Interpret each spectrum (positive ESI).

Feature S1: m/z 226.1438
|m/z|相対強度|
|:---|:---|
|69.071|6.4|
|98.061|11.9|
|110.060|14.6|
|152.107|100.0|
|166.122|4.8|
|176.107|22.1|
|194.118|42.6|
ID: Composition C12H20NO3+; not identified further. Estimated probability 1.00. Eluted at 323 s.
Annotated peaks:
  69.071 C5H9+
  98.061 C5H8NO+
  110.060 C6H8NO+
  152.107 C9H14NO+ loss of C3H6O2
  166.122 C10H16NO+ loss of C2H4O2
  176.107 C11H14NO+ loss of CH6O2
  194.118 C11H16NO2+ loss of CH4O

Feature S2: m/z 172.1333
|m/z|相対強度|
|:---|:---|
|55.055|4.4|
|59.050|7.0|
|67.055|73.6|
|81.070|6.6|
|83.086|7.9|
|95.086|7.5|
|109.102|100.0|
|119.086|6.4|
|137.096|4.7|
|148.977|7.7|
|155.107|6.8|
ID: Composition C9H18NO2+; not identified further. Estimated probability 1.00. Eluted at 302 s.
Annotated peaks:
  55.055 C4H7+
  59.050 C3H7O+
  67.055 C5H7+
  81.070 C6H9+ loss of C3H9NO2
  83.086 C6H11+ loss of C3H7NO2
  95.086 C7H11+ loss of C2H7NO2
  109.102 C8H13+ loss of CH5NO2
  119.086 C9H11+ loss of 2 H2O + NH3
  137.096 C9H13O+ loss of H2O + NH3
  155.107 C9H15O2+ loss of NH3

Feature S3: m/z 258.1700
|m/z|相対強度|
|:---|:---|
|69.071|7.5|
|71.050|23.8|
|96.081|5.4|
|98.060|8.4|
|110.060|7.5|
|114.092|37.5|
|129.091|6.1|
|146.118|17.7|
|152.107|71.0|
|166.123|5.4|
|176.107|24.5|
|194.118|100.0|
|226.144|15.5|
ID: Composition C13H24NO4+; not identified further. Estimated probability 0.96. Eluted at 322 s.
Annotated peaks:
  69.071 C5H9+
  71.050 C4H7O+
  96.081 C6H10N+
  98.060 C5H8NO+
  110.060 C6H8NO+
  114.092 C6H12NO+
  129.091 C7H13O2+
  146.118 C7H16NO2+
  152.107 C9H14NO+
  166.123 C10H16NO+ loss of C3H8O3
  176.107 C11H14NO+ loss of C2H10O3
  194.118 C11H16NO2+ loss of C2H8O2
  226.144 C12H20NO3+ loss of CH4O

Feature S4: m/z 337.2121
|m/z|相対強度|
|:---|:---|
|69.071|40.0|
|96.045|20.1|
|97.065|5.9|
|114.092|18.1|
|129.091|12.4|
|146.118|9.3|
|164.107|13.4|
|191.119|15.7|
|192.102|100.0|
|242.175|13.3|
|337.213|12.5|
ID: Ion C18H29N2O4+, likely [M+H]+ of C18H28N2O4; structure open. Estimated probability 0.92. Eluted at 305 s.
Annotated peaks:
  69.071 C5H9+
  96.045 C5H6NO+
  97.065 C6H9O+
  114.092 C6H12NO+
  129.091 C7H13O2+
  146.118 C7H16NO2+
  164.107 C10H14NO+
  191.119 C11H15N2O+
  192.102 C11H14NO2+
  242.175 C13H24NO3+ loss of C5H5NO
  337.213 precursor

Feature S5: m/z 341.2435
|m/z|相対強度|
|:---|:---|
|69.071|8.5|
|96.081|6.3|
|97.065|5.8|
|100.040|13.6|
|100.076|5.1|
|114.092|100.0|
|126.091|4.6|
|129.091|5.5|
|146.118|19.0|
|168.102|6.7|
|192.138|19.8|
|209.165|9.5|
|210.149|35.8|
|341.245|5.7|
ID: Composition C18H33N2O4+; not identified further. Estimated probability 0.99. Eluted at 304 s.
Annotated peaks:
  69.071 C5H9+
  96.081 C6H10N+
  97.065 C6H9O+
  100.040 C4H6NO2+
  100.076 C5H10NO+
  114.092 C6H12NO+
  126.091 C7H12NO+
  129.091 C7H13O2+
  146.118 C7H16NO2+
  168.102 C9H14NO2+
  192.138 C12H18NO+
  209.165 C12H21N2O+
  210.149 C12H20NO2+
  341.245 precursor

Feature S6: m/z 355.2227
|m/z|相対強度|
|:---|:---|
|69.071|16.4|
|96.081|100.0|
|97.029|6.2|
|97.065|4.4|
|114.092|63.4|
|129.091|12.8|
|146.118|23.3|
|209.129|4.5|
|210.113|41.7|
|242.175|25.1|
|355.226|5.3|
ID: Composition C18H31N2O5+; not identified further. Possibly formed in the source. Estimated probability 0.96. Eluted at 319 s.
Annotated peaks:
  69.071 C5H9+
  96.081 C6H10N+
  97.029 C5H5O2+
  97.065 C6H9O+
  114.092 C6H12NO+
  129.091 C7H13O2+
  146.118 C7H16NO2+
  209.129 C11H17N2O2+
  210.113 C11H16NO3+
  242.175 C13H24NO3+
  355.226 precursor

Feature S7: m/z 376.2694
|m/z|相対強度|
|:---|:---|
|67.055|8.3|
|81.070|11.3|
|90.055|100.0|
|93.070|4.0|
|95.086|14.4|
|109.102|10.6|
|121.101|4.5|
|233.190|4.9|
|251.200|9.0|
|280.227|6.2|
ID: Ion C19H38NO6+, likely [M+H]+ of C19H37NO6; structure open. Likely class: Carboxylic acids and derivatives. Estimated probability 0.99. Eluted at 323 s.
Annotated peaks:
  67.055 C5H7+
  81.070 C6H9+
  90.055 C3H8NO2+
  93.070 C7H9+
  95.086 C7H11+
  109.102 C8H13+
  121.101 C9H13+
  233.190 C16H25O+
  251.200 C16H27O2+
  280.227 C17H30NO2+ loss of C2H8O4

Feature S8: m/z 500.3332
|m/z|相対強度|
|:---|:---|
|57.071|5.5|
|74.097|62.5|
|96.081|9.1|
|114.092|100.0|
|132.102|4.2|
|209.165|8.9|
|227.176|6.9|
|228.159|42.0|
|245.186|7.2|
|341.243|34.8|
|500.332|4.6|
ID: Ion C25H46N3O7+, likely [M+H]+ of C25H45N3O7; structure open. Likely class: Fatty Acyls. Estimated probability 0.98. Eluted at 302 s.
Candidates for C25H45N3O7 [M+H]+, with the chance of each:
  COC(=O)CCCCC(=O)NCCCCCC(=O)NCCCCCC(=O)NCCCCCC(=O)O (in silico) (0.13)
  something else (0.87)
Annotated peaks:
  57.071 C4H9+
  74.097 C4H12N+
  96.081 C6H10N+
  114.092 C6H12NO+
  132.102 C6H14NO2+
  209.165 C12H21N2O+
  227.176 C12H23N2O2+
  228.159 C12H22NO3+
  500.332 precursor

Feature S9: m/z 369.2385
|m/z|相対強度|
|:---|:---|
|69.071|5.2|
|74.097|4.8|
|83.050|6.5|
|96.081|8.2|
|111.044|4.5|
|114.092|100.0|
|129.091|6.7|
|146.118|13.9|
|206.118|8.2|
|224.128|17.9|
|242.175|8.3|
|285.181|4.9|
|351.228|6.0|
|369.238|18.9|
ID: Composition C19H33N2O5+; not identified further. Likely class: Fatty Acyls. Estimated probability 1.00. Eluted at 313 s.
Annotated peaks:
  69.071 C5H9+
  74.097 C4H12N+
  83.050 C5H7O+
  96.081 C6H10N+
  111.044 C6H7O2+
  114.092 C6H12NO+
  129.091 C7H13O2+
  146.118 C7H16NO2+
  206.118 C12H16NO2+
  224.128 C12H18NO3+
  242.175 C13H24NO3+
  285.181 C14H25N2O4+ loss of C5H8O
  369.238 precursor

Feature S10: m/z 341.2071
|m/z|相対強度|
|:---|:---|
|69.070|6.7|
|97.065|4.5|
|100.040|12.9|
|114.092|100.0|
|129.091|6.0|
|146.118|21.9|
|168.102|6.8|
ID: Composition C17H29N2O5+; not identified further. Estimated probability 0.96. Eluted at 306 s.
Annotated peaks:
  69.070 C5H9+
  97.065 C6H9O+
  100.040 C4H6NO2+
  114.092 C6H12NO+
  129.091 C7H13O2+
  146.118 C7H16NO2+
  168.102 C9H14NO2+

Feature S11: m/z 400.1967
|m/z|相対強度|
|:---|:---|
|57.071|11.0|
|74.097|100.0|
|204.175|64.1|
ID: Tentative composition C19H30NO8+. Estimated probability 0.76. Eluted at 307 s.
Annotated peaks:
  57.071 C4H9+
  204.175 C14H22N+

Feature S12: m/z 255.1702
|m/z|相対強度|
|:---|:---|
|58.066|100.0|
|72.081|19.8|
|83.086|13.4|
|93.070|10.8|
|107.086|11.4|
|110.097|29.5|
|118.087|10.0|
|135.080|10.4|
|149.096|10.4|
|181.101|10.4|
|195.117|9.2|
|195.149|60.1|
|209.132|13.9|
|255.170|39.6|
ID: Composition C13H23N2O3+; not identified further. Possibly formed in the source. Estimated probability 0.99. Eluted at 312 s.
Annotated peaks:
  58.066 C3H8N+
  72.081 C4H10N+
  83.086 C6H11+
  93.070 C7H9+
  107.086 C8H11+
  110.097 C7H12N+
  118.087 C5H12NO2+
  135.080 C9H11O+
  195.149 C11H19N2O+ loss of C2H4O2
  255.170 precursor

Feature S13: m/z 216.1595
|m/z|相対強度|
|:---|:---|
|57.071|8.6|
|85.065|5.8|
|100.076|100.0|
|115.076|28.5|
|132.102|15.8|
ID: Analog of Val-C5:0 (CCCCC(=O)NC(C(=O)O)C(C)C); mass difference +14.0157, +CH2. So [M+H]+ of C11H21NO3. Most simply one more CH2 (methylated form or homolog), position undetermined. Eluted at 309 s.
Annotated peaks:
  57.071 C4H9+
  85.065 C5H9O+
  100.076 C5H10NO+
  115.076 C6H11O2+
  132.102 C6H14NO2+ loss of C5H8O

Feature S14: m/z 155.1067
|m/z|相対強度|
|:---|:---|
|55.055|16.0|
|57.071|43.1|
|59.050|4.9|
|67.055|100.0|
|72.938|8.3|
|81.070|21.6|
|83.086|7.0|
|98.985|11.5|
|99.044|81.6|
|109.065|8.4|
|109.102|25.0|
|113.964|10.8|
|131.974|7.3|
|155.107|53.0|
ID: Ion C9H15O2+, likely [M+H]+ of C9H14O2; structure open. Estimated probability 0.97. Eluted at 300 s.
Annotated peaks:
  55.055 C4H7+
  57.071 C4H9+ loss of C5H6O2
  59.050 C3H7O+ loss of C6H8O
  67.055 C5H7+ loss of C4H8O2
  81.070 C6H9+ loss of C3H6O2
  83.086 C6H11+ loss of C3H4O2
  99.044 C5H7O2+ loss of C4H8
  109.065 C7H9O+ loss of C2H6O
  109.102 C8H13+ loss of CH2O2
  155.107 precursor

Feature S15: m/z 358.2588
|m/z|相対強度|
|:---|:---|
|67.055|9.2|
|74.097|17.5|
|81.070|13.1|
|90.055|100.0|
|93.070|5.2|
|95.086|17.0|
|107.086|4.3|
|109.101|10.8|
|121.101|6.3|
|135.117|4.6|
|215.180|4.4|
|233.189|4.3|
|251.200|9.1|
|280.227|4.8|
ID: Ion C19H36NO5+, likely [M+H]+ of C19H35NO5; structure open. Likely class: Carboxylic acids and derivatives. Estimated probability 0.87. Eluted at 323 s.
Candidates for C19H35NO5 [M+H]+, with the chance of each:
  16-[[(1S)-1-carboxyethyl]amino]-16-oxohexadecanoic acid, CC(NC(=O)CCCCCCCCCCCCCCC(=O)O)C(=O)O (in silico) (0.06)
  CC(NC(=O)CCCCCCCCC(=O)CCCCCCO)C(=O)O (in silico) (0.06)
  something else (0.88)
Annotated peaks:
  67.055 C5H7+
  74.097 C4H12N+
  81.070 C6H9+
  90.055 C3H8NO2+
  93.070 C7H9+
  95.086 C7H11+
  107.086 C8H11+
  109.101 C8H13+
  121.101 C9H13+
  135.117 C10H15+
  215.180 C16H23+
  280.227 C17H30NO2+ loss of C2H6O3

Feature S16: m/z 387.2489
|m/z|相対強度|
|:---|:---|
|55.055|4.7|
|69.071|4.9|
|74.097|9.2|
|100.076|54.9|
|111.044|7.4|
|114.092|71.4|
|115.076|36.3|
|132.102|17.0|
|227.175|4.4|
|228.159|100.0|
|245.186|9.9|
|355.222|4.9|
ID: Ion C19H35N2O6+, likely [M+H]+ of C19H34N2O6; structure open. Estimated probability 0.99. Eluted at 311 s.
Annotated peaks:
  55.055 C4H7+
  69.071 C5H9+
  74.097 C4H12N+
  100.076 C5H10NO+
  111.044 C6H7O2+
  114.092 C6H12NO+
  115.076 C6H11O2+
  132.102 C6H14NO2+
  227.175 C12H23N2O2+
  228.159 C12H22NO3+

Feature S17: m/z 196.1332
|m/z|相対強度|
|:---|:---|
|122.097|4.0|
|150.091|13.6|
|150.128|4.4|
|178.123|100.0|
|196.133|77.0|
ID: Composition C11H18NO2+; not identified further. Estimated probability 1.00. Eluted at 316 s.
Annotated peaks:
  122.097 C8H12N+ loss of C3H6O2
  150.091 C9H12NO+ loss of C2H6O
  150.128 C10H16N+ loss of CH2O2
  178.123 C11H16NO+ loss of H2O
  196.133 precursor

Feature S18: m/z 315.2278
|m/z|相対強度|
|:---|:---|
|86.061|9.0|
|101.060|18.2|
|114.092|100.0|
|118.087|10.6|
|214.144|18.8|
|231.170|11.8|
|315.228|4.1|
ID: Ion C16H31N2O4+, likely [M+H]+ of C16H30N2O4; structure open. Estimated probability 0.98. Eluted at 301 s.
Annotated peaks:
  86.061 C4H8NO+
  101.060 C5H9O2+
  114.092 C6H12NO+
  118.087 C5H12NO2+
  214.144 C11H20NO3+
  231.170 C11H23N2O3+ loss of C5H8O
  315.228 precursor

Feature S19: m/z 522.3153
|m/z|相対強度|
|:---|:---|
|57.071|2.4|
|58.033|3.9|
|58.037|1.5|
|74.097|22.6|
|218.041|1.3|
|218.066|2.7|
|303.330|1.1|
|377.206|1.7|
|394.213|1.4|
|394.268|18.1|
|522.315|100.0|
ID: Ion C25H45N3NaO7+, likely [M+Na]+ of C25H45N3O7; structure open. Likely class: Fatty Acyls. This ion alone may not settle the call. Estimated probability 0.93. Eluted at 308 s.
Annotated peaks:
  57.071 C4H9+
  74.097 C4H12N+
  218.066 C8H12NO6+
  377.206 C18H30N2NaO5+
  394.268 C19H37N3NaO4+
  522.315 precursor

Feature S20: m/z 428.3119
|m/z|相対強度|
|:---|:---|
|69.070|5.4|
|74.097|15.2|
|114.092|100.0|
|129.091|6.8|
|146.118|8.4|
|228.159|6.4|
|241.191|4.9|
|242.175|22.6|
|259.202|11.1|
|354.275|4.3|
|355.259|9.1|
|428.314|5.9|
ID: Ion C22H42N3O5+, likely [M+H]+ of C22H41N3O5; structure open. Estimated probability 0.97. Eluted at 311 s.
Candidates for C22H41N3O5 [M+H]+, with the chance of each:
  CCC(=O)NCCCCCC(=O)NCCCCCC(=O)NCCCCCC(=O)OC (in silico) (0.17)
  something else (0.83)
Annotated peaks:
  69.070 C5H9+
  74.097 C4H12N+
  114.092 C6H12NO+
  129.091 C7H13O2+
  146.118 C7H16NO2+
  228.159 C12H22NO3+
  241.191 C13H25N2O2+
  242.175 C13H24NO3+
  259.202 C13H27N2O3+
  428.314 precursor

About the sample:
Source given for the study: environmental samples
Mass spectrometer: Q Exactive
Sample metadata: material: seawater dissolved organic matter (PPL extract); setting: CTD cast seawater; method: LC-MS/MS positive mode, Q Exactive
Title: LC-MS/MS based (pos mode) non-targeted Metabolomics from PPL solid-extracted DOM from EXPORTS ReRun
Keywords: dom, EXPORTS, Marine Metabolomics
